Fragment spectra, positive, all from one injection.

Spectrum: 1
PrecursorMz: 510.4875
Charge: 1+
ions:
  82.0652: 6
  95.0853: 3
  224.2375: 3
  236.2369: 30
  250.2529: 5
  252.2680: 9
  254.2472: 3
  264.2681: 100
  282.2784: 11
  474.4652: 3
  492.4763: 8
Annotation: Lipid: Cer 18:1;O2/14:0 (C32H63NO3, [M+H]+). Double-bond positions are not determined. RT 12.2 min.
Fragment ions: 492.4763 C32H62NO2+ (H2O lost); 282.2784 C18H36NO+; 264.2681 C18H34N+; 252.2680 C17H34N+; 250.2529 C17H32N+; 236.2369 C16H30N+; 82.0652 C5H8N+

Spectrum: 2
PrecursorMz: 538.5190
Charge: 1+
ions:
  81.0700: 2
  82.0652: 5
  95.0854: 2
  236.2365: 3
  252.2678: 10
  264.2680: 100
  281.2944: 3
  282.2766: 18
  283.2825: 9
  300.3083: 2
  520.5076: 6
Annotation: Lipid Cer 18:1;O2/16:0 (C34H67NO3, [M+H]+), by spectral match. Double-bond positions are not determined. Compound class: ceramide. RT 12.2 min.
Fragment ions: 520.5076 C34H66NO2+ (H2O lost); 264.2680 C18H34N+; 252.2678 C17H34N+; 82.0652 C5H8N+; 81.0700 C6H9+

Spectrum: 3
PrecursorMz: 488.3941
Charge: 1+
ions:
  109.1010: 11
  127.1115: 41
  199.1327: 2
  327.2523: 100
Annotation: Composition C27H54NO6+; not identified further. Likely class: Glycerolipids. RT 12.4 min.
Fragment ions: 327.2523 C19H35O4+; 127.1115 C8H15O+; 109.1010 C8H13+

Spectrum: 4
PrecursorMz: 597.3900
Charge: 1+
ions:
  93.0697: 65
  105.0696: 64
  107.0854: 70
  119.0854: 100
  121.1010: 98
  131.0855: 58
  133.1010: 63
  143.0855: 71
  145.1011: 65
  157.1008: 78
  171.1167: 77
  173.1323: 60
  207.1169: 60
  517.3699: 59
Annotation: Composition C40H53O4+; not identified further. Likely class: Prenol lipids. RT 11.5 min.
Fragment ions: 207.1169 C16H15+; 173.1323 C13H17+; 171.1167 C13H15+; 157.1008 C12H13+; 143.0855 C11H11+; 131.0855 C10H11+; 119.0854 C9H11+; 107.0854 C8H11+; 105.0696 C8H9+; 93.0697 C7H9+

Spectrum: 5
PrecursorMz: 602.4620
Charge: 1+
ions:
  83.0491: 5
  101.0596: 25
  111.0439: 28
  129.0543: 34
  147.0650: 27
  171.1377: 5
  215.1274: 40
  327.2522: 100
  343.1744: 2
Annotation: Likely formula C33H60O8 ([M+NH4]+, ion C33H64NO8+). RT 12.2 min.
Fragment ions: 327.2522 C19H35O4+; 215.1274 C11H19O4+; 171.1377 C10H19O2+; 147.0650 C6H11O4+; 129.0543 C6H9O3+; 111.0439 C6H7O2+; 101.0596 C5H9O2+; 83.0491 C5H7O+
Candidates for C33H60O8 [M+NH4]+, with the chance of each: CCCCC(CC)COC(=O)CCCCC(=O)OCC(C)(C)COC(=O)CCCCC(=O)OCC(CC)CCCC (in silico) 11%; other 89%

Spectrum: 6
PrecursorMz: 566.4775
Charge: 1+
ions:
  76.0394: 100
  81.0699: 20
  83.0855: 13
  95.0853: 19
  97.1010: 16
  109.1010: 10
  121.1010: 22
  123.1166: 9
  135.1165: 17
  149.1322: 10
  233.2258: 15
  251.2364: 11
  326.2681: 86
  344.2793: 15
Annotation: Composition C34H64NO5+; not identified further. Likely class: Carboxylic acids and derivatives. RT 12.1 min.
Fragment ions: 344.2793 C19H38NO4+; 326.2681 C19H36NO3+; 251.2364 C17H31O+; 233.2258 C17H29+; 149.1322 C11H17+; 135.1165 C10H15+; 123.1166 C9H15+; 109.1010 C8H13+; 97.1010 C7H13+; 95.0853 C7H11+; 83.0855 C6H11+; 81.0699 C6H9+; 76.0394 C2H6NO2+

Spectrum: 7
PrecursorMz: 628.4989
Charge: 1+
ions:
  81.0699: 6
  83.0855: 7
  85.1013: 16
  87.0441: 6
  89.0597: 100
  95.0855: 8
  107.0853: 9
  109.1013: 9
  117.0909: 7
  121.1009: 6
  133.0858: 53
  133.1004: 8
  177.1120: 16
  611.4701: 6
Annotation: Likely formula C32H66O10 ([M+NH4]+, ion C32H70NO10+). Likely class: Organooxygen compounds. RT 11.3 min.
Fragment ions: 611.4701 C32H67O10+ (NH3 lost); 177.1120 C8H17O4+; 117.0909 C6H13O2+; 109.1013 C8H13+; 107.0853 C8H11+; 95.0855 C7H11+; 89.0597 C4H9O2+; 87.0441 C4H7O2+; 85.1013 C6H13+; 83.0855 C6H11+; 81.0699 C6H9+
Candidates for C32H66O10 [M+NH4]+, with the chance of each: CCCCCCCCCCCCCCOCCOCCOCCOCCOCCOCCOCCOCCOCCO 50%; other 50%

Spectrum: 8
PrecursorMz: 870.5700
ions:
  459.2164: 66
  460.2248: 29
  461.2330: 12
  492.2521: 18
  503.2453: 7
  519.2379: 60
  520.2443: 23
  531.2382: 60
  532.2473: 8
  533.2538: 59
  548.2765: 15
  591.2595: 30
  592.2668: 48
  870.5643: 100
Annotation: No confident match or formula. RT 12.5 min.

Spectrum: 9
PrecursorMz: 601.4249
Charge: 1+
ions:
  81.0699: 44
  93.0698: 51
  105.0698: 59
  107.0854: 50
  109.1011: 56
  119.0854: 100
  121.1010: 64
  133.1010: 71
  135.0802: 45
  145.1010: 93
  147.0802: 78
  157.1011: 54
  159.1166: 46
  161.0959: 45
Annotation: Composition C40H57O4+; not identified further. RT 11.1 min.
Fragment ions: 161.0959 C11H13O+; 157.1011 C12H13+; 147.0802 C10H11O+; 135.0802 C9H11O+; 119.0854 C9H11+; 109.1011 C8H13+; 107.0854 C8H11+; 105.0698 C8H9+; 93.0698 C7H9+; 81.0699 C6H9+

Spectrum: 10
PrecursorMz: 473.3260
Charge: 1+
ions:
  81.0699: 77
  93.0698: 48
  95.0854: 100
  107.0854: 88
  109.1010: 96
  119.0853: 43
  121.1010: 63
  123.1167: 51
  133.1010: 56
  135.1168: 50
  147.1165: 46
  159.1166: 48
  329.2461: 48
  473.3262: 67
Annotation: Best ion formula, uncertain: C29H45O5+. RT 11.1 min.
Fragment ions: 473.3262 precursor; 329.2461 C22H33O2+; 135.1168 C10H15+; 123.1167 C9H15+; 119.0853 C9H11+; 109.1010 C8H13+; 107.0854 C8H11+; 95.0854 C7H11+; 93.0698 C7H9+; 81.0699 C6H9+

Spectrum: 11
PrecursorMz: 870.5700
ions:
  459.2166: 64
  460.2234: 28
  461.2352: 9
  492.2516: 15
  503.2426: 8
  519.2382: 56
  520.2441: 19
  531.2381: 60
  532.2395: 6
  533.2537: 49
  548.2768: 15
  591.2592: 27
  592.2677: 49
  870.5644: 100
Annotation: No confident match or formula. RT 12.2 min.

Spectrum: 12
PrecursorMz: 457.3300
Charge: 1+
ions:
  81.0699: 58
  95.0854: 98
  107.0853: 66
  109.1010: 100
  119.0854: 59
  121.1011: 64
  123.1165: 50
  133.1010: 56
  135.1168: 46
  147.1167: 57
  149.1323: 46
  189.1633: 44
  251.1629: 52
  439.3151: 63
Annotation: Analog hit: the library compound | CC(=CCCC(C)C1CCC2(C)C3=CCC4C(C)(C)C(=O)CCC4(C)C3CCC12C)C(=O)O | [M+H]+ | delta +1.9793 | +O -CH2. So [M+H]+ of C29H44O4. The link is tentative. RT 11.2 min.
Fragment ions: 251.1629 C15H23O3+; 189.1633 C14H21+; 149.1323 C11H17+; 135.1168 C10H15+; 123.1165 C9H15+; 119.0854 C9H11+; 109.1010 C8H13+; 107.0853 C8H11+; 95.0854 C7H11+; 81.0699 C6H9+

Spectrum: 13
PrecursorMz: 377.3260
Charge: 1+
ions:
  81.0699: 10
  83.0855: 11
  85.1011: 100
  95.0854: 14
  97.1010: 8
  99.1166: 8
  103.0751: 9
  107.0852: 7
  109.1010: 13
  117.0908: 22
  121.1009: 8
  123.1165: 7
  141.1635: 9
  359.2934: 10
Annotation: Likely formula C21H44O5 ([M+H]+, ion C21H45O5+). RT 11.1 min.
Fragment ions: 141.1635 C10H21+; 123.1165 C9H15+; 117.0908 C6H13O2+; 109.1010 C8H13+; 107.0852 C8H11+; 103.0751 C5H11O2+; 99.1166 C7H15+; 97.1010 C7H13+; 95.0854 C7H11+; 85.1011 C6H13+; 83.0855 C6H11+; 81.0699 C6H9+

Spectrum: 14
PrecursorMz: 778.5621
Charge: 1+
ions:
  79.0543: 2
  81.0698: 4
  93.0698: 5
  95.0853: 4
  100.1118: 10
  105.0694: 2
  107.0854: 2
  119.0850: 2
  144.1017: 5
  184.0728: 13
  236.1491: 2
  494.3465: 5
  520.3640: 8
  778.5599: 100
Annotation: DGTS 38:9, C48H75NO7, [M+H]+; DGTS or DGTA betaine lipid by its class-specific fragments. Sum composition; the individual chains are not resolved. RT 11.8 min.
Fragment ions: 778.5599 precursor; 520.3640 C30H50NO6+; 494.3465 C28H48NO6+; 236.1491 C10H22NO5+; 144.1017 C7H14NO2+; 119.0850 C9H11+; 107.0854 C8H11+; 105.0694 C8H9+; 100.1118 C6H14N+; 95.0853 C7H11+; 93.0698 C7H9+; 81.0698 C6H9+; 79.0543 C6H7+

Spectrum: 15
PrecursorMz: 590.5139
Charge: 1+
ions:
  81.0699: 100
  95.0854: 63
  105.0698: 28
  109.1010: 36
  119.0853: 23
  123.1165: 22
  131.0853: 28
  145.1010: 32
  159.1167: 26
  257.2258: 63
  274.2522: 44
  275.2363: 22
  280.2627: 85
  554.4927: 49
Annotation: Composition C37H68NO4+; not identified further. RT 12.1 min.
Fragment ions: 554.4927 C37H64NO2+ (2 H2O lost); 280.2627 C18H34NO+; 275.2363 C19H31O+; 274.2522 C19H32N+; 257.2258 C19H29+; 131.0853 C10H11+; 123.1165 C9H15+; 119.0853 C9H11+; 109.1010 C8H13+; 105.0698 C8H9+; 95.0854 C7H11+; 81.0699 C6H9+

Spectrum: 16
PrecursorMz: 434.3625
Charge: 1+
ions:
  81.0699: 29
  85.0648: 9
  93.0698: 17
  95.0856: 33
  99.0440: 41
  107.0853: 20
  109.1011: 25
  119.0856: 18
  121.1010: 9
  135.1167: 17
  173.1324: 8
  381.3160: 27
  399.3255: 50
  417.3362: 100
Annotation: Composition C27H48NO3+; not identified further. RT 11.8 min.
Fragment ions: 417.3362 C27H45O3+ (NH3 lost); 399.3255 C27H43O2+ (H2O + NH3 lost); 173.1324 C13H17+; 135.1167 C10H15+; 119.0856 C9H11+; 109.1011 C8H13+; 107.0853 C8H11+; 99.0440 C5H7O2+; 95.0856 C7H11+; 93.0698 C7H9+; 85.0648 C5H9O+; 81.0699 C6H9+

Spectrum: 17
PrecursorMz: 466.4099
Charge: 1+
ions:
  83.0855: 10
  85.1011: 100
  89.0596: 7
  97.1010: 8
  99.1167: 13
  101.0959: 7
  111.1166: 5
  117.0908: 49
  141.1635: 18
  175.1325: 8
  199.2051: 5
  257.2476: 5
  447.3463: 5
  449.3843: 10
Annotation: Likely formula C25H52O6 ([M+NH4]+, ion C25H56NO6+). Likely class: Organooxygen compounds. RT 11.5 min.
Fragment ions: 449.3843 C25H53O6+ (NH3 lost); 199.2051 C13H27O+; 175.1325 C9H19O3+; 141.1635 C10H21+; 117.0908 C6H13O2+; 111.1166 C8H15+; 101.0959 C6H13O+; 99.1167 C7H15+; 97.1010 C7H13+; 85.1011 C6H13+; 83.0855 C6H11+
Candidates for C25H52O6 [M+NH4]+, with the chance of each: CCCCCCCCCCOCC(C)OCC(C)OCC(C)OCC(C)OCC(C)O (in silico) 19%; CCCCCCCCCCOC(C)COC(C)COC(C)COC(C)COC(C)CO 4%; other 77%

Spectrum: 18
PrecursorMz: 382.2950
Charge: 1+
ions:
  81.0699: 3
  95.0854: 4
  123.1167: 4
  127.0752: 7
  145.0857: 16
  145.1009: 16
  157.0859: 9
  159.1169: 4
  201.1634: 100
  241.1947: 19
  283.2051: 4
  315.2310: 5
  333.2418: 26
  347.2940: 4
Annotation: Likely formula C22H36O4 ([M+NH4]+, ion C22H40NO4+). Likely class: Prenol lipids. RT 11.1 min.
Fragment ions: 333.2418 C21H33O3+ (CH7NO lost); 315.2310 C21H31O2+ (CH9NO2 lost); 283.2051 C20H27O+ (C2H13NO3 lost); 201.1634 C15H21+; 157.0859 C8H13O3+; 127.0752 C7H11O2+
Candidates for C22H36O4 [M+NH4]+, with the chance of each: COCC1=CCC2C(C)(C)CCCC2(C)C12CCC(C)(CC(=O)OC)O2 43%; other 57%

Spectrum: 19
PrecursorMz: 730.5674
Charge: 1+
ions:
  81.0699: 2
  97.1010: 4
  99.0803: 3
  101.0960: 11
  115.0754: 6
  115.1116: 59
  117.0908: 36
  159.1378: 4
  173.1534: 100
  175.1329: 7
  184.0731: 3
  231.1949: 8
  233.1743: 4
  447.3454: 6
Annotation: Likely formula C37H76O12 ([M+NH4]+, ion C37H80NO12+). Likely class: Organooxygen compounds. RT 11.1 min.
Fragment ions: 233.1743 C12H25O4+; 231.1949 C13H27O3+; 175.1329 C9H19O3+; 173.1534 C10H21O2+; 159.1378 C9H19O2+; 117.0908 C6H13O2+; 115.1116 C7H15O+; 115.0754 C6H11O2+; 101.0960 C6H13O+; 97.1010 C7H13+
Candidates for C37H76O12 [M+NH4]+, with the chance of each: CCCCOCC(C)OCC(C)OCC(C)OCC(C)OCC(C)OCC(C)OCC(C)OCC(C)OCC(C)OCC(C)OCC(C)O 38%; CCCCOC(C)COC(C)COC(C)COC(C)COC(C)COC(C)COC(C)COC(C)COC(C)COC(C)COC(C)CO 13%; CCCCOCCCOCCCOCCCOCCCOCCCOCCCOCCCOCCCOCCCOCCCOCCCO 3%; other 46%

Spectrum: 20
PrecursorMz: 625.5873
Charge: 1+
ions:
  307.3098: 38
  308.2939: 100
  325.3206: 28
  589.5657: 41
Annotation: Composition C38H77N2O4+; not identified further. Likely class: Fatty Acyls. RT 12.1 min.
Fragment ions: 589.5657 C38H73N2O2+ (2 H2O lost); 325.3206 C20H41N2O+; 308.2939 C20H38NO+; 307.3098 C20H39N2+

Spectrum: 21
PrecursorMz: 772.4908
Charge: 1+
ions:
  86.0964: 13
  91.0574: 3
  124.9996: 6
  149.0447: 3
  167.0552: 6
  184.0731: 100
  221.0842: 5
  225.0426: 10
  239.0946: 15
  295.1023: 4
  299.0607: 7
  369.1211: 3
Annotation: phosphatidylcholine; PC 36:9; C44H70NO8P; [M+H]+. RT 11.6 min.
Fragment ions: 239.0946 C15H13NO2+•; 184.0731 C5H15NO4P+; 124.9996 C2H6O4P+; 86.0964 C5H12N+

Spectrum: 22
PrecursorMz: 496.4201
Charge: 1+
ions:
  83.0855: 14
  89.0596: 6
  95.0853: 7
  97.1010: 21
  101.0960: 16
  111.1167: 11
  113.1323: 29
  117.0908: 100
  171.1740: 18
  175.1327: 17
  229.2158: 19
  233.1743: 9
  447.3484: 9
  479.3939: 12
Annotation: Likely formula C26H54O7 ([M+NH4]+, ion C26H58NO7+). Likely class: Organooxygen compounds. RT 11.2 min.
Fragment ions: 479.3939 C26H55O7+ (NH3 lost); 233.1743 C12H25O4+; 229.2158 C14H29O2+; 175.1327 C9H19O3+; 171.1740 C11H23O+; 117.0908 C6H13O2+; 113.1323 C8H17+; 111.1167 C8H15+; 101.0960 C6H13O+; 97.1010 C7H13+; 95.0853 C7H11+; 83.0855 C6H11+
Candidates for C26H54O7 [M+NH4]+, with the chance of each: CCCCCCCCOCC(C)OCC(C)OCC(C)OCC(C)OCC(C)OCC(C)O (in silico) 14%; CCCCCCCCOC(C)COC(C)COC(C)COC(C)COC(C)COC(C)CO 7%; other 79%

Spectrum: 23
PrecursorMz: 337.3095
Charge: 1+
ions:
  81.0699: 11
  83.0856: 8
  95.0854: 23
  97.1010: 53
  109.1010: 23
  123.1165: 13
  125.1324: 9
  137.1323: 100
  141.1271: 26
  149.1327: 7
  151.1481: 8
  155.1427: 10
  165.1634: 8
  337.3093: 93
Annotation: Composition C22H41O2+; not identified further. RT 11.2 min.
Fragment ions: 337.3093 precursor; 165.1634 C12H21+; 155.1427 C10H19O+; 151.1481 C11H19+; 149.1327 C11H17+; 141.1271 C9H17O+; 137.1323 C10H17+; 125.1324 C9H17+; 123.1165 C9H15+; 109.1010 C8H13+; 97.1010 C7H13+; 95.0854 C7H11+; 83.0856 C6H11+; 81.0699 C6H9+

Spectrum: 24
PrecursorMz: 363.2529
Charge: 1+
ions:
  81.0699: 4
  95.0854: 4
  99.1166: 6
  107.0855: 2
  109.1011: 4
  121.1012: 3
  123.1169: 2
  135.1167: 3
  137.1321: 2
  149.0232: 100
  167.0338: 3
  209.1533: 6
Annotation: Composition C22H35O4+; not identified further. Likely class: Benzene and substituted derivatives. RT 11.4 min.
Fragment ions: 209.1533 C13H21O2+; 149.0232 C8H5O3+; 109.1011 C8H13+; 99.1166 C7H15+; 95.0854 C7H11+; 81.0699 C6H9+

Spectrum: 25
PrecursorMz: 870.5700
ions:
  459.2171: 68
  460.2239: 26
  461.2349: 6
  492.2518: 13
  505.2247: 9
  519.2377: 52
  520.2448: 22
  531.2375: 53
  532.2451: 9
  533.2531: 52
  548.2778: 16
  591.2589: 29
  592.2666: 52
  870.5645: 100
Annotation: Unknown. RT 12.1 min.

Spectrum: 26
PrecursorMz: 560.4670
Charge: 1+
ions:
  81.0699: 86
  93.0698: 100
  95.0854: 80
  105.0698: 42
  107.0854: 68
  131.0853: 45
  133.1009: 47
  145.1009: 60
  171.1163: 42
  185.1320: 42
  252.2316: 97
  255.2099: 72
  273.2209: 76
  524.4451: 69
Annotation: Best ion formula, uncertain: C35H62NO4+. RT 12.4 min.
Fragment ions: 524.4451 C35H58NO2+ (2 H2O lost); 273.2209 C19H29O+; 255.2099 C19H27+; 252.2316 C16H30NO+; 185.1320 C14H17+; 171.1163 C13H15+; 131.0853 C10H11+; 107.0854 C8H11+; 105.0698 C8H9+; 95.0854 C7H11+; 93.0698 C7H9+; 81.0699 C6H9+

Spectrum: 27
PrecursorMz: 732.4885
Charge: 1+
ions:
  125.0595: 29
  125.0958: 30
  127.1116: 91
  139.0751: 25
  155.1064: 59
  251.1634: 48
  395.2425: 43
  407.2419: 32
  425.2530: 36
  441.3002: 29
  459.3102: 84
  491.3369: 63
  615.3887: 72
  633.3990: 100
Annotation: Likely formula C38H66O12 ([M+NH4]+, ion C38H70NO12+). RT 11.5 min.
Fragment ions: 633.3990 C36H57O9+ (C2H13NO3 lost); 615.3887 C36H55O8+; 425.2530 C23H37O7+; 395.2425 C22H35O6+; 251.1634 C15H23O3+; 155.1064 C9H15O2+; 139.0751 C8H11O2+; 127.1116 C8H15O+; 125.0958 C8H13O+; 125.0595 C7H9O2+

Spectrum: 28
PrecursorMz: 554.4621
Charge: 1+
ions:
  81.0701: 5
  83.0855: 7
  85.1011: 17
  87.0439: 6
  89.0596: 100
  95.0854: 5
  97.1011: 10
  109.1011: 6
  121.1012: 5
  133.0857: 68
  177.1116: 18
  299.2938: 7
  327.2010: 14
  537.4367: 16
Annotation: Likely formula C29H60O8 ([M+NH4]+, ion C29H64NO8+). RT 11.5 min.
Fragment ions: 537.4367 C29H61O8+ (NH3 lost); 327.2010 C14H31O8+; 299.2938 C19H39O2+; 109.1011 C8H13+; 97.1011 C7H13+; 95.0854 C7H11+; 87.0439 C4H7O2+; 85.1011 C6H13+; 83.0855 C6H11+; 81.0701 C6H9+
Candidates for C29H60O8 [M+NH4]+, with the chance of each: CCCCCCCCCCCCCCCOCCOCCOCCOCCOCCOCCOCCO 48%; other 52%

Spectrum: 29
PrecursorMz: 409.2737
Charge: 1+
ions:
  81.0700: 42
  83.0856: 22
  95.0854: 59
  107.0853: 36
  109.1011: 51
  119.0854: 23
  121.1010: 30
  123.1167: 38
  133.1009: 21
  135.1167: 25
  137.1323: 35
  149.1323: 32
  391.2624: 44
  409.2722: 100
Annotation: Best ion formula, uncertain: C27H37O3+. RT 11.1 min.
Fragment ions: 409.2722 precursor; 391.2624 C27H35O2+ (H2O lost); 149.1323 C11H17+; 137.1323 C10H17+; 135.1167 C10H15+; 123.1167 C9H15+; 119.0854 C9H11+; 109.1011 C8H13+; 107.0853 C8H11+; 95.0854 C7H11+; 83.0856 C6H11+; 81.0700 C6H9+

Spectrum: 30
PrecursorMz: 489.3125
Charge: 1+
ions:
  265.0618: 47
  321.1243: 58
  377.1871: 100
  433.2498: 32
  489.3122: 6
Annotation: Likely formula C29H45O4P ([M+H]+, ion C29H46O4P+). Likely class: Organic phosphoric acids and derivatives. RT 11.9 min.
Fragment ions: 489.3122 precursor; 433.2498 C25H38O4P+ (C4H8 lost); 377.1871 C21H30O4P+; 321.1243 C17H22O4P+; 265.0618 C13H14O4P+
Candidates for C29H45O4P [M+H]+, with the chance of each: bis(2,4-ditert-butylphenyl) methyl phosphate, COP(=O)(Oc1ccc(C(C)(C)C)cc1C(C)(C)C)Oc1ccc(C(C)(C)C)cc1C(C)(C)C 30%; Cc1cc(C(C)(C)C)c(OP(=O)(O)Oc2ccc(C(C)(C)C)cc2C(C)(C)C)c(C(C)(C)C)c1 (in silico) 8%; other 62%

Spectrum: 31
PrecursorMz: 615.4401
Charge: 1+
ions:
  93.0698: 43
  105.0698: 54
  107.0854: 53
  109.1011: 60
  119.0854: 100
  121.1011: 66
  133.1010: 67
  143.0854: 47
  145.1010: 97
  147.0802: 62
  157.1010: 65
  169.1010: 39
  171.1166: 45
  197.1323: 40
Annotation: Composition C41H59O4+; not identified further. Likely class: Prenol lipids. RT 11.8 min.
Fragment ions: 197.1323 C15H17+; 171.1166 C13H15+; 169.1010 C13H13+; 157.1010 C12H13+; 147.0802 C10H11O+; 143.0854 C11H11+; 119.0854 C9H11+; 109.1011 C8H13+; 107.0854 C8H11+; 105.0698 C8H9+; 93.0698 C7H9+

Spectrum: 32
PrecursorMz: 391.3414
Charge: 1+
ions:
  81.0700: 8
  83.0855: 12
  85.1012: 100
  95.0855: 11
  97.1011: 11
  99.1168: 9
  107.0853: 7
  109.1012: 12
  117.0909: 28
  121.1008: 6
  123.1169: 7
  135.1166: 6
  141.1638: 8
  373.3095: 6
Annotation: Likely formula C22H46O5 ([M+H]+, ion C22H47O5+). RT 11.3 min.
Fragment ions: 141.1638 C10H21+; 135.1166 C10H15+; 123.1169 C9H15+; 117.0909 C6H13O2+; 109.1012 C8H13+; 107.0853 C8H11+; 99.1168 C7H15+; 97.1011 C7H13+; 95.0855 C7H11+; 85.1012 C6H13+; 83.0855 C6H11+; 81.0700 C6H9+

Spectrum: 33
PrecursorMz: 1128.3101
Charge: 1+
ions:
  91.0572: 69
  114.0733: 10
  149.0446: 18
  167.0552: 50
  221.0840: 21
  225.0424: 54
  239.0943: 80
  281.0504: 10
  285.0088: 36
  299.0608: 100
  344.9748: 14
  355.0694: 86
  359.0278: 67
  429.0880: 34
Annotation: Not annotated. RT 12.1 min.
